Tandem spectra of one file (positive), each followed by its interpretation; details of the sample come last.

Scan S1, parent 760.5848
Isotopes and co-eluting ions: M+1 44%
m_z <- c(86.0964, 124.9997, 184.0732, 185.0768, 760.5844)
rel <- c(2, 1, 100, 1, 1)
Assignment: C42H83NO8P+; most likely C42H82NO8P as [M+H]+. No structure assigned. Class: Glycerophospholipids. RT 13.6 min. Energy setting: 30.
Annotated peaks: 184.0732 C5H15NO4P+ | 760.5844 C42H83NO8P+ precursor

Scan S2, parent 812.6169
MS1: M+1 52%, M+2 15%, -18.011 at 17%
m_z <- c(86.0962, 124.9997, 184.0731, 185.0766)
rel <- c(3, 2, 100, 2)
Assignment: [M+H]+ of PC 38:3, C46H86NO8P. RT 13.6 min. Energy setting: 30.
Annotated peaks: 184.0731 C5H15NO4P+

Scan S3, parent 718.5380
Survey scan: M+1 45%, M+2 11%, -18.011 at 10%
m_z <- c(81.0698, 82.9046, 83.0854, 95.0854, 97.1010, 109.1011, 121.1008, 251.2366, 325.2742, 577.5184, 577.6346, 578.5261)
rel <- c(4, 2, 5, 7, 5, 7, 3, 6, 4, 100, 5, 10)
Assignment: Fragments are those of a phosphatidylethanolamine. Mass fits PE 34:1, C39H76NO8P, as [M+H]+. Sum composition; the individual chains are not resolved. RT 13.6 min. Energy setting: 30.
Annotated peaks: 81.0698 C6H9+ | 83.0854 C6H11+ | 95.0854 C7H11+ | 97.1010 C7H13+ | 109.1011 C8H13+ | 251.2366 C17H31O+ | 577.5184 C37H69O4+ | 578.5261 C33H73NO4P+

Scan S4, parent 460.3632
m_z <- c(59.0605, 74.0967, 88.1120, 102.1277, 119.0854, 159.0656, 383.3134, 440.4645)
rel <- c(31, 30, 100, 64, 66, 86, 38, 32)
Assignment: Ion formula C25H50NO6+; adduct and structure open. RT 13.6 min. Energy setting: 30.
Annotated peaks: 119.0854 C9H11+ | 159.0656 C7H11O4+

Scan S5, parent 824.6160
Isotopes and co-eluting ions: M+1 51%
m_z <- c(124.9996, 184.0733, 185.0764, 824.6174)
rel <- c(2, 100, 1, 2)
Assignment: C47H87NO8P+; most likely C47H86NO8P as [M+H]+. No structure assigned. Class: Glycerophospholipids. RT 13.6 min. Energy setting: 30.
Annotated peaks: 184.0733 C5H15NO4P+ | 824.6174 C47H87NO8P+ precursor

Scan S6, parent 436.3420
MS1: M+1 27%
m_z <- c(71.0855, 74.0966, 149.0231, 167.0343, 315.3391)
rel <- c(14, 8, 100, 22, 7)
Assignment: C26H46NO4+; most likely C26H42O4 as [M+NH4]+. No structure assigned. RT 13.6 min. Energy setting: 30.
Annotated peaks: 71.0855 C5H11+ | 149.0231 C8H5O3+ | 167.0343 C8H7O4+

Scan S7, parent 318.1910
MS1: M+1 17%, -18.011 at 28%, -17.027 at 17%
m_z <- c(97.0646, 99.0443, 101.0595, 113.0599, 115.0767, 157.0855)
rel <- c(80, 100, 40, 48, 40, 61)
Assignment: C15H28NO6+; most likely C15H24O6 as [M+NH4]+. No structure assigned. RT 13.6 min. Energy setting: 30.
Annotated peaks: 97.0646 C6H9O+ | 99.0443 C5H7O2+ | 101.0595 C5H9O2+ | 113.0599 C6H9O2+ | 157.0855 C8H13O3+

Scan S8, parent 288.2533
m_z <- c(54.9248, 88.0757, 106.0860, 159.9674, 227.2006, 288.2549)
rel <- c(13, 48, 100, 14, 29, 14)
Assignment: Lauryl diethanolamide, CCCCCCCCCCCC(=O)N(CCO)CCO or a close isomer (C16H33NO3, [M+H]+). Class: Fatty Acyls. RT 13.6 min. Energy setting: 30.
Structure candidates for C16H33NO3 [M+H]+, most likely first: Lauryl diethanolamide, CCCCCCCCCCCC(=O)N(CCO)CCO, p=16% | other, p=84%
Annotated peaks: 88.0757 C4H10NO+ | 106.0860 C4H12NO2+ | 227.2006 C14H27O2+ loss of C2H7NO | 288.2549 C16H34NO3+ precursor

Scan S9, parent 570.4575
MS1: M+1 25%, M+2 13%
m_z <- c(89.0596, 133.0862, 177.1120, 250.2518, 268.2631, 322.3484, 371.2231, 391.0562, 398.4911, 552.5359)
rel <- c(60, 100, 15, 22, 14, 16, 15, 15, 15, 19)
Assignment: Ion formula C29H64NO9+; adduct and structure open. Class: Organooxygen compounds. RT 13.6 min. Energy setting: 30.
Annotated peaks: 89.0596 C4H9O2+ | 133.0862 C6H13O3+ | 177.1120 C8H17O4+ | 250.2518 C17H32N+ | 268.2631 C17H34NO+

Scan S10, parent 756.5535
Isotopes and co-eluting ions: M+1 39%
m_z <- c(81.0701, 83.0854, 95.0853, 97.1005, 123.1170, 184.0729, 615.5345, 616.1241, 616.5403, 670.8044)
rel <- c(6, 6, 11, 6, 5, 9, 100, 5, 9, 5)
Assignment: Ion formula C42H79NO8P+; adduct and structure open. Class: Glycerophospholipids. RT 13.7 min. Energy setting: 30.
Annotated peaks: 81.0701 C6H9+ | 83.0854 C6H11+ | 95.0853 C7H11+ | 97.1005 C7H13+ | 123.1170 C9H15+ | 184.0729 C5H15NO4P+ | 615.5345 C40H71O4+

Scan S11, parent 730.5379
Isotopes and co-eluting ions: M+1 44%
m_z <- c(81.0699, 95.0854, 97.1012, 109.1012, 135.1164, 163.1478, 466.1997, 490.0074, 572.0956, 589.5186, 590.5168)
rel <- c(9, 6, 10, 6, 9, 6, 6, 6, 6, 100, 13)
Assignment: phosphatidylethanolamine; PE 35:2; C40H76NO8P; [M+H]+. RT 13.7 min. Energy setting: 30.
Annotated peaks: 81.0699 C6H9+ | 95.0854 C7H11+ | 97.1012 C7H13+ | 109.1012 C8H13+ | 135.1164 C10H15+ | 163.1478 C12H19+ | 589.5186 C38H69O4+

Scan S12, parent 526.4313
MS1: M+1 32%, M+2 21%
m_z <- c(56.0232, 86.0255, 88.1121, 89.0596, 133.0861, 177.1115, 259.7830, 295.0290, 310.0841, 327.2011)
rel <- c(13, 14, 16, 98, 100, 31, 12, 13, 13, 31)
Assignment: C27H60NO8+; most likely C27H56O8 as [M+NH4]+. No structure assigned. Class: Organooxygen compounds. RT 13.7 min. Energy setting: 30.
Structure candidates for C27H56O8 [M+NH4]+, most likely first: CCCCCCCCCCCCCOCCOCCOCCOCCOCCOCCOCCO, p=19% | CCCCCCCCCCCC(C)OCCOCCOCCOCCOCCOCCOCCO (in silico), p=10% | other, p=71%
Annotated peaks: 327.2011 C14H31O8+

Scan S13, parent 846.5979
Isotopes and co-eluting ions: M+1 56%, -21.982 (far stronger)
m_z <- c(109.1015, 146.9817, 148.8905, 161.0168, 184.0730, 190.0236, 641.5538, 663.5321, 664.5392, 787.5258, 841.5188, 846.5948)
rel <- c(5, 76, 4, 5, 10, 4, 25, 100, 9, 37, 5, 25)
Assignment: Ion formula probably C47H86NNaO8P+. RT 13.7 min. Energy setting: 30.
Annotated peaks: 109.1015 C8H13+ | 146.9817 C2H5NaO4P+ | 190.0236 C4H10NNaO4P+ | 664.5392 C38H76NNaO4P+ | 846.5948 C47H86NNaO8P+ precursor

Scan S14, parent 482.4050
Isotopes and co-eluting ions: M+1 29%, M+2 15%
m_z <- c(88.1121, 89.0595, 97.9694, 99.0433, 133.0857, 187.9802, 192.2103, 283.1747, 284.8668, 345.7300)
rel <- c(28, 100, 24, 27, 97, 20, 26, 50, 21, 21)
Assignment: Ion formula C25H56NO7+; adduct and structure open. Class: Organooxygen compounds. RT 13.7 min. Energy setting: 30.
Annotated peaks: 99.0433 C5H7O2+ | 283.1747 C12H27O7+

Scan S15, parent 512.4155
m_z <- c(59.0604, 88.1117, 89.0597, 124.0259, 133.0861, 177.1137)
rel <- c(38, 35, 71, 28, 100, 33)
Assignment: Ion formula C26H58NO8+; adduct and structure open. Class: Organooxygen compounds. RT 13.7 min. Energy setting: 30.
Annotated peaks: 89.0597 C4H9O2+ | 133.0861 C6H13O3+ | 177.1137 C11H15NO+•

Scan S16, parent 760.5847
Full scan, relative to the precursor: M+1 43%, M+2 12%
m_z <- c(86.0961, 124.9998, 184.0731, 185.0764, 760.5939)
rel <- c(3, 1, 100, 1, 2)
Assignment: C42H83NO8P+; most likely C42H82NO8P as [M+H]+. No structure assigned. Class: Glycerophospholipids. RT 13.7 min. Energy setting: 30.
Annotated peaks: 184.0731 C5H15NO4P+

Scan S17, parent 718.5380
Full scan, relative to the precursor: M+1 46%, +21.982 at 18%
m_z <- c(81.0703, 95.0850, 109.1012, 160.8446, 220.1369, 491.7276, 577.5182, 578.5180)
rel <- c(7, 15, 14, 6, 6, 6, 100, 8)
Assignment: [M+H]+ of PE 34:1, C39H76NO8P (rule-based lipid annotation). RT 13.7 min. Energy setting: 30.
Annotated peaks: 81.0703 C6H9+ | 95.0850 C7H11+ | 109.1012 C8H13+ | 577.5182 C37H69O4+

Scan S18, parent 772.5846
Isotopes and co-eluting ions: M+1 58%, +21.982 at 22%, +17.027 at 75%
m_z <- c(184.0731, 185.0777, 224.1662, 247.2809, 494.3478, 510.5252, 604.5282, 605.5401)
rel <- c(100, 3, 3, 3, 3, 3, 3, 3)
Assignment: Ion formula C43H83NO8P+; adduct and structure open. RT 13.7 min. Energy setting: 30.
Annotated peaks: 184.0731 C5H15NO4P+

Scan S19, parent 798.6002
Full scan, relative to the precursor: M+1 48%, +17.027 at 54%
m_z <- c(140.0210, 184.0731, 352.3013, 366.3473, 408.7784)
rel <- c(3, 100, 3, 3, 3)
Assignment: Ion formula C45H85NO8P+; adduct and structure open. Class: Glycerophospholipids. RT 13.7 min. Energy setting: 30.
Annotated peaks: 184.0731 C5H15NO4P+

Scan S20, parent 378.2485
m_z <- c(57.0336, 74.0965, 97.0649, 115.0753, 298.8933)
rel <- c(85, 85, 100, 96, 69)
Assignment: Ion formula C18H36NO7+; adduct and structure open. RT 13.7 min. Energy setting: 30.
Annotated peaks: 57.0336 C3H5O+ | 74.0965 C4H12N+ | 97.0649 C6H9O+ | 115.0753 C6H11O2+

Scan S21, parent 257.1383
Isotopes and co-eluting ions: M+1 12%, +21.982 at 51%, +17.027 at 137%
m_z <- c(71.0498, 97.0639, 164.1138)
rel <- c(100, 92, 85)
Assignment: Ion formula C13H21O5+; adduct and structure open. This ion alone may not settle the call. RT 13.7 min. Energy setting: 30.
Annotated peaks: 71.0498 C4H7O+ | 97.0639 C6H9O+

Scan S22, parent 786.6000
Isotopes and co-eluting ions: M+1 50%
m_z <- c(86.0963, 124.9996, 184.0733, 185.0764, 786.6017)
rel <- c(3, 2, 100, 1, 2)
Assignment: Ion formula C44H85NO8P+; adduct and structure open. Class: Glycerophospholipids. RT 13.7 min. Energy setting: 30.
Annotated peaks: 184.0733 C5H15NO4P+ | 786.6017 C44H85NO8P+ precursor

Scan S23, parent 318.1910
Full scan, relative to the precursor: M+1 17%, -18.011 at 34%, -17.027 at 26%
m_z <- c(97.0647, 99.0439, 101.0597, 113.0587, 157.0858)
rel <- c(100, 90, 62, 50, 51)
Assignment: Ion formula C15H28NO6+; adduct and structure open. RT 13.7 min. Energy setting: 30.
Annotated peaks: 97.0647 C6H9O+ | 99.0439 C5H7O2+ | 101.0597 C5H9O2+ | 113.0587 C6H9O2+ | 157.0858 C8H13O3+

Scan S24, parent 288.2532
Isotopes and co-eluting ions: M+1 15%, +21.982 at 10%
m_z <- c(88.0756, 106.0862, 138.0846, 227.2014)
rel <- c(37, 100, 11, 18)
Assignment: Lauryl diethanolamide, CCCCCCCCCCCC(=O)N(CCO)CCO or a close isomer (C16H33NO3, [M+H]+). Class: Fatty Acyls. RT 13.7 min. Energy setting: 30.
Structure candidates for C16H33NO3 [M+H]+, most likely first: Lauryl diethanolamide, CCCCCCCCCCCC(=O)N(CCO)CCO, p=16% | other, p=84%
Annotated peaks: 88.0756 C4H10NO+ | 106.0862 C4H12NO2+

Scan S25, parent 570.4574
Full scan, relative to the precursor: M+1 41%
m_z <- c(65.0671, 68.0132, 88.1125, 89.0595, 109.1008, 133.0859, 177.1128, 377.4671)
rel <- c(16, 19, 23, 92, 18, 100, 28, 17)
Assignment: Ion formula C29H64NO9+; adduct and structure open. RT 13.7 min. Energy setting: 30.
Annotated peaks: 89.0595 C4H9O2+ | 109.1008 C8H13+ | 133.0859 C6H13O3+ | 177.1128 C8H17O4+

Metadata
Organism: Caenorhabditis elegans
Instrument: Thermo Orbitrap ID-X Tribrid
Time: day 1 adult
Material: whole worms (day 1 adults)
Medium: NGM plates with OP50, 51 mM NaCl
Genotype: osm-8(dr170) mutant
Method: positive mode lipidomics, C18
Sample: sample source: C.Elegans tissue
Study: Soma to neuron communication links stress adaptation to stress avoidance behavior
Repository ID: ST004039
